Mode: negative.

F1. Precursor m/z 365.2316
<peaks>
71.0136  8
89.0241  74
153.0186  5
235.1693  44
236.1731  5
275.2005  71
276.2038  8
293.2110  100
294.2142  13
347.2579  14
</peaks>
Ion formula C21H33O5-; adduct and structure open. Class: Fatty Acyls. Confidence 1.00. It comes off at 285 s. Collision energy 30.
Annotated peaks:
293.2110 C18H29O3- (loss of C3H4O2)
275.2005 C18H27O2- (loss of C3H6O3)
235.1693 C15H23O2-
153.0186 C7H5O4-
89.0241 C3H5O3-
71.0136 C3H3O2-

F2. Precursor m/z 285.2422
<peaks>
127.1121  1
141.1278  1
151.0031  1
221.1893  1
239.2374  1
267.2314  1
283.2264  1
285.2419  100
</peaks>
Ion formula C17H33O3-; adduct and structure open. Class: Fatty Acyls. Confidence 1.00. It comes off at 285 s. Collision energy 30.
Annotated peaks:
285.2419 C17H33O3- precursor
267.2314 C17H31O2- (loss of H2O)
239.2374 C16H31O- (loss of CH2O2)
221.1893 C15H25O- (loss of C2H8O2)
141.1278 C9H17O-
127.1121 C8H15O-

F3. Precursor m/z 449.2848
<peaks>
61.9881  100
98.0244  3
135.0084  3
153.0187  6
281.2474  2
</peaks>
Formula only (level 4): ion C21H41N2O8-; adduct uncertain. It comes off at 286 s. Collision energy 30.
Annotated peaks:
153.0187 C7H5O4-

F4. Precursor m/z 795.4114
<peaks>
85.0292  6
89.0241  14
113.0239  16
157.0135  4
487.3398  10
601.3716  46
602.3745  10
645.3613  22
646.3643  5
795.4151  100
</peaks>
Likely formula C41H64O15 ([M-H]-, ion C41H63O15-). Confidence 1.00. It comes off at 287 s. Collision energy 30.
Annotated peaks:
795.4151 C41H63O15- precursor
645.3613 C36H53O10-
601.3716 C35H53O8-
487.3398 C30H47O5-
157.0135 C6H5O5-
113.0239 C5H5O3-
89.0241 C3H5O3-
85.0292 C4H5O2-

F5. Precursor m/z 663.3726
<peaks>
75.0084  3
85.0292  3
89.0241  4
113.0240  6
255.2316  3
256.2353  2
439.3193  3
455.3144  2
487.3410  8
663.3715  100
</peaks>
Likely formula C36H56O11 ([M-H]-, ion C36H55O11-). Confidence 0.95. It comes off at 287 s. Collision energy 30.
Annotated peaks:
663.3715 C36H55O11- precursor
487.3410 C30H47O5-
455.3144 C29H43O4-
439.3193 C29H43O3-
255.2316 C16H31O2-
113.0240 C5H5O3-
89.0241 C3H5O3-
85.0292 C4H5O2-
75.0084 C2H3O3-

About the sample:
Organism or sample type: Medicago sativa (alfalfa silage)
MS platform: Thermo Orbitrap Exploris 120
Study design: Alfalfa silage was prepared with or without a Lactiplantibacillus plantarum BX62 inoculant and analysed by untargeted metabolomics. The study asks whether inoculation changes silage flavonoid content, which is linked to higher milk fat in goats fed the silage.
Sample: method: negative mode; treatment: no inoculation (water spray control); material: alfalfa silage; chromatography: Reversed phase; Phenomenex Kinetex HILIC (50 x 2.1 mm, 2.6 μm); factor: No inoculation
Title: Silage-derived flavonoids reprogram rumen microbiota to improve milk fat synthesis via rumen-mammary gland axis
